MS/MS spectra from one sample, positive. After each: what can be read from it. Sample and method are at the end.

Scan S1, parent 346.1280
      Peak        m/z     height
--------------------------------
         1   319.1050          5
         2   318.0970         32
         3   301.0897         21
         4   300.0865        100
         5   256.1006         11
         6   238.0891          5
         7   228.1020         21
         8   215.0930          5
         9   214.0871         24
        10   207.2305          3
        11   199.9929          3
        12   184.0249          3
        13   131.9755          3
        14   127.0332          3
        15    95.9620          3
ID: Formula only (level 4): ion C18H20NO6+; adduct uncertain. Retention 165 s.

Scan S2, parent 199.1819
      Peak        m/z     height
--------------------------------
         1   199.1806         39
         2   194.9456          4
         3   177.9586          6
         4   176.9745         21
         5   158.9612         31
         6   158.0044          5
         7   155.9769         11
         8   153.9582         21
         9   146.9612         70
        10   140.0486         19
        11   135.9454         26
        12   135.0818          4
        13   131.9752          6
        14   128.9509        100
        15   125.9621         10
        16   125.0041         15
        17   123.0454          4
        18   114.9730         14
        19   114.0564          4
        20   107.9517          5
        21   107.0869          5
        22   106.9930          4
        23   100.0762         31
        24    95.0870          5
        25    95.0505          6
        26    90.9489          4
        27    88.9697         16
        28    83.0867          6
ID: No annotation. Retention 233 s.

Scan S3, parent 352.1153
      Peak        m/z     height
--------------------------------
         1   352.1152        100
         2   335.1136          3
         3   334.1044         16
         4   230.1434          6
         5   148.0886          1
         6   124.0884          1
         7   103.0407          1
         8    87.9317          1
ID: Ion C18H19NNaO5+, likely [M+Na]+ of C18H19NO5; structure open. This ion alone may not settle the call. Retention 222 s.

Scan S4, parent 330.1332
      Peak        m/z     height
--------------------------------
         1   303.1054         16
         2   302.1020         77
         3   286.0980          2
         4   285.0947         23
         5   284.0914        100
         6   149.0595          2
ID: Ion C18H20NO5+, likely [M+H]+ of C18H19NO5; structure open. Retention 222 s.

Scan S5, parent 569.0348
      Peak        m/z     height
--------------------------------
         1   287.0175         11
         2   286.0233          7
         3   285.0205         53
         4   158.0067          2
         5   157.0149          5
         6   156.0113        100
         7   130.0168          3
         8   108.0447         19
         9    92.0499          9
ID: Fragment formulas: 108.0447 C6H6NO+, 92.0499 C6H6N+. Composition C20H19Cl2N8O4S2+; not identified further. Retention 152 s.

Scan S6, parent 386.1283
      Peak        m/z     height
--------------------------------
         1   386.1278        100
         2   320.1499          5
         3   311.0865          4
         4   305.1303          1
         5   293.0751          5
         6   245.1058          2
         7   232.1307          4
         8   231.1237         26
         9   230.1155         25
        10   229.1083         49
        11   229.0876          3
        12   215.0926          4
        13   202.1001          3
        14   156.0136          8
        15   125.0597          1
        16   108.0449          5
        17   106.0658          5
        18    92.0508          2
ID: Ion C18H20N5O3S+, likely [M+H]+ of C18H19N5O3S; structure open. Class: Benzene and substituted derivatives. Retention 274 s.
Chance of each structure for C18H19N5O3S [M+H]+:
- 11% Nc1ccc(S(=O)(=O)Nc2nc3ccccc3nc2N2CCOCC2)cc1
- 89% other

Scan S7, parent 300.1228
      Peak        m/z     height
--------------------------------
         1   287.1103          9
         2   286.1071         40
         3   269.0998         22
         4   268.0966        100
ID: Fragment formulas: 286.1071 C16H16NO4+, 268.0966 C16H14NO3+. Ion C17H18NO4+, likely [M+H]+ of C17H17NO4; structure open. Class: Coumarins and derivatives. Retention 259 s.
Chance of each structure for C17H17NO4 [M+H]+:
- 20% COC(=O)c1cc2cc3c4c(c2oc1=O)CCCN4CCC3 (in silico)
- 80% other

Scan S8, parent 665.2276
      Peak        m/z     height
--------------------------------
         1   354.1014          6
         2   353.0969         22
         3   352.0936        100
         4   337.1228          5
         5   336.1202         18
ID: Level 4: C22H42N4O17P+. Retention 285 s.

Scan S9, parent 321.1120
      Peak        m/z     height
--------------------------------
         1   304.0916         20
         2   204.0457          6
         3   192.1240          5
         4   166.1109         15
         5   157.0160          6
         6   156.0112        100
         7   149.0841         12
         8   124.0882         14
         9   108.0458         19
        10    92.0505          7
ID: Ion C13H17N6O2S+, likely [M+H]+ of C13H16N6O2S; structure open. Class: Benzene and substituted derivatives. Retention 180 s.
Chance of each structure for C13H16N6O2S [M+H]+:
- 23% Cc1cc(C)nc(NC(N)=NS(=O)(=O)c2ccc(N)cc2)n1 (in silico)
- 77% other

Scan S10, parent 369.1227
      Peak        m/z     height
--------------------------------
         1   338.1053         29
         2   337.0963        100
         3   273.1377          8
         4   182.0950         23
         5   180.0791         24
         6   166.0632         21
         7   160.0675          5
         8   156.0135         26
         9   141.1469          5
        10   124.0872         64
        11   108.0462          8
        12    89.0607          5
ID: Ion C15H21N4O5S+, likely [M+H]+ of C15H20N4O5S; structure open. Class: Benzene and substituted derivatives. Retention 256 s.

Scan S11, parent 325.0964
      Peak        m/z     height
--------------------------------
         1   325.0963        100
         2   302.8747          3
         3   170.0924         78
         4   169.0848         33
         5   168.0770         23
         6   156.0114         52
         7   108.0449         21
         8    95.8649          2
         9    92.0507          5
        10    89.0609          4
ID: Fragments: 170.0924 C7H12N3O2+, 156.0114 C6H6NO2S+. Ion C13H17N4O4S+, likely [M+H]+ of C13H16N4O4S; structure open. Class: Benzene and substituted derivatives. Retention 247 s.
Chance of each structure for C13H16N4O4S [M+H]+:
- 24% COc1cc(N(C)S(=O)(=O)c2ccc(N)cc2)nc(OC)n1
- 6% COc1cc(OC)nc(N(C)S(=O)(=O)c2ccc(N)cc2)n1
- 70% other

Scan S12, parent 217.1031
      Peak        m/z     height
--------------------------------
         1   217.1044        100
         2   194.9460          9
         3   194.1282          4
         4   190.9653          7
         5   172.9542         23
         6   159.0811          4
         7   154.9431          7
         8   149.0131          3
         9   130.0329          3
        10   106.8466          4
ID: Unknown. Retention 232 s.

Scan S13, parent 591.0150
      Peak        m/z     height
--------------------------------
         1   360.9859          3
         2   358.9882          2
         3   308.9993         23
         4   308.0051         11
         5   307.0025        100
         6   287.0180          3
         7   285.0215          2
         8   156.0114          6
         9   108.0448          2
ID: Composition C20H18Cl2N8NaO4S2+; not identified further. Class: Benzene and substituted derivatives. Retention 152 s.

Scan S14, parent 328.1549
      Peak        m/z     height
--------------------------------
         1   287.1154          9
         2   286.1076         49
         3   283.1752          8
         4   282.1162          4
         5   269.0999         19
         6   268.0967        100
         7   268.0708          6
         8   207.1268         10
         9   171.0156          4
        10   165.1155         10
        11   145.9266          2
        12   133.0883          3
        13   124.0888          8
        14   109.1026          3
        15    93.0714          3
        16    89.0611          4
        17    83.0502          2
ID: Fragments: 286.1076 C16H16NO4+, 268.0967 C16H14NO3+. Ion C19H22NO4+, likely [M+H]+ of C19H21NO4; structure open. Retention 304 s.
Chance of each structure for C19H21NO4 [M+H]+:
- 46% CC(C)OC(=O)c1cc2cc3c4c(c2oc1=O)CCCN4CCC3
- 3% CCCOC(=O)c1cc2cc3c4c(c2oc1=O)CCCN4CCC3 (in silico)
- 51% other

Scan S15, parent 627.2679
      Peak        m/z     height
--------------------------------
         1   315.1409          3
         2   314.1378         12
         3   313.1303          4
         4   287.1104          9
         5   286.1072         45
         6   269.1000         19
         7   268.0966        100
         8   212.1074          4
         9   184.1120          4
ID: Composition C36H39N2O8+; not identified further. Retention 285 s.
Chance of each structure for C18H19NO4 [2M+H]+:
- 30% Coumarin 314, CCOC(=O)c1cc2cc3c4c(c2oc1=O)CCCN4CCC3
- 70% other

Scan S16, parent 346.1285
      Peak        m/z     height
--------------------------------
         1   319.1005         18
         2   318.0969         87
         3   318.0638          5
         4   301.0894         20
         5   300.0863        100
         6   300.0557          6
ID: Fragment formulas: 318.0969 C16H16NO6+, 300.0863 C16H14NO5+. Ion C18H20NO6+, likely [M+H]+ of C18H19NO6; structure open. Retention 188 s.

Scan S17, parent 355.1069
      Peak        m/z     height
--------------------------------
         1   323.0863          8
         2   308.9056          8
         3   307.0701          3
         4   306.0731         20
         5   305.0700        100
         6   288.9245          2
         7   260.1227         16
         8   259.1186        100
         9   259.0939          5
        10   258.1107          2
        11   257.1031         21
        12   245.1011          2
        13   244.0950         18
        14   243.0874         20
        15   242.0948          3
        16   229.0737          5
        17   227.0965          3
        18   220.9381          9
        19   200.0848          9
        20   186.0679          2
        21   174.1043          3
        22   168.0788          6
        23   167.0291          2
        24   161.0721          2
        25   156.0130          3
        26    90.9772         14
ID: Peaks explained: 305.0700 C13H13N4O3S+, 259.1186 C13H15N4O2+, 257.1031 C13H13N4O2+. Ion C14H19N4O5S+, likely [M+H]+ of C14H18N4O5S; structure open. Retention 217 s.

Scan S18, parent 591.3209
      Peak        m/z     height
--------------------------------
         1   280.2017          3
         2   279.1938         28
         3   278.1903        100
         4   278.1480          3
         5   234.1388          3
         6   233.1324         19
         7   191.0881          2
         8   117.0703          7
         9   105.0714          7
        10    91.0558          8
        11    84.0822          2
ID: No confident match or formula. Retention 298 s.

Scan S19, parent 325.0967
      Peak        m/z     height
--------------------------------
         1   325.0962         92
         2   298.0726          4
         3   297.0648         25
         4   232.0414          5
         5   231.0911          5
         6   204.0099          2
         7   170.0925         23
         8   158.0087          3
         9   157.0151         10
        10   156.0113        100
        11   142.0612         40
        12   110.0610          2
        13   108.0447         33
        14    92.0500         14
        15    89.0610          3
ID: Ion C13H17N4O4S+, likely [M+H]+ of C13H16N4O4S; structure open. Class: Benzene and substituted derivatives. Retention 215 s.
Chance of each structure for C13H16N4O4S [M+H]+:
- 9% CCOc1nc(NS(=O)(=O)c2ccc(N)cc2)cc(OC)n1 (in silico)
- 5% CCOc1cc(NS(=O)(=O)c2ccc(N)cc2)nc(OC)n1 (in silico)
- 3% CCOc1cc(OC)nc(NS(=O)(=O)c2ccc(N)cc2)n1 (in silico)
- 83% other

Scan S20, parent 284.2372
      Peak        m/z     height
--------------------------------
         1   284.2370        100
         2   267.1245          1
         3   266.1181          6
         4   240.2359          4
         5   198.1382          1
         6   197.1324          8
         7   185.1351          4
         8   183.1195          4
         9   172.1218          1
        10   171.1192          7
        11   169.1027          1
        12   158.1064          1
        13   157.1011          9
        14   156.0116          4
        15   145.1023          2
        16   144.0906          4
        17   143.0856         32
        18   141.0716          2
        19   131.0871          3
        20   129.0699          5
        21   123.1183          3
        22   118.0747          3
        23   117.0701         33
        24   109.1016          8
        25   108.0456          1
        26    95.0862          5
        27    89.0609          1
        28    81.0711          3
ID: Main product ions: 197.1324 C15H17+, 157.1011 C12H13+, 143.0856 C11H11+, 117.0701 C9H9+. Composition C20H30N+; not identified further. Retention 268 s.

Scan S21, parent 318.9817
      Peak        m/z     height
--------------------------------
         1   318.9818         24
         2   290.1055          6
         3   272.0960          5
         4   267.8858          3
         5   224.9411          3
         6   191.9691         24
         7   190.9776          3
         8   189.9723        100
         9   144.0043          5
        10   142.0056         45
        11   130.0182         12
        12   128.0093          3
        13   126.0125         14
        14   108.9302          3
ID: Ion C10H9Cl2N4O2S+, likely [M+H]+ of C10H8Cl2N4O2S; structure open. Class: Benzene and substituted derivatives. Retention 198 s.
Chance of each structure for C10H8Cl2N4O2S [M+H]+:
- 15% Nc1ccc(S(=O)(=O)Nc2ccc(Cl)nn2)cc1Cl (in silico)
- 5% Nc1ccc(S(=O)(=O)Nc2cncc(Cl)n2)cc1Cl (in silico)
- 80% other

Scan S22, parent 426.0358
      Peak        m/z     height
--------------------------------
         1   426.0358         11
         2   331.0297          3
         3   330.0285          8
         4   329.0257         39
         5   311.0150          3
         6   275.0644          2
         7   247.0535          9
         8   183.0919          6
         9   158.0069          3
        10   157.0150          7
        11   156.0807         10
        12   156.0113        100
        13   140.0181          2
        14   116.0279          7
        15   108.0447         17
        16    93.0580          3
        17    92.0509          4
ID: Main product ions: 156.0807 C11H10N+, 156.0113 C6H6NO2S+, 108.0447 C6H6NO+. Ion C15H16N5O4S3+, likely [M+H]+ of C15H15N5O4S3; structure open. Class: Benzene and substituted derivatives. Retention 196 s.
Chance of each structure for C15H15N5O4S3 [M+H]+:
- 22% Cc1nnc(NS(=O)(=O)c2ccc(NS(=O)(=O)c3ccc(N)cc3)cc2)s1 (in silico)
- 78% other

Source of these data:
Listed for the study as a whole: Homo sapiens, environmental samples
Acquired on: Orbitrap (Q-Exactive)
Study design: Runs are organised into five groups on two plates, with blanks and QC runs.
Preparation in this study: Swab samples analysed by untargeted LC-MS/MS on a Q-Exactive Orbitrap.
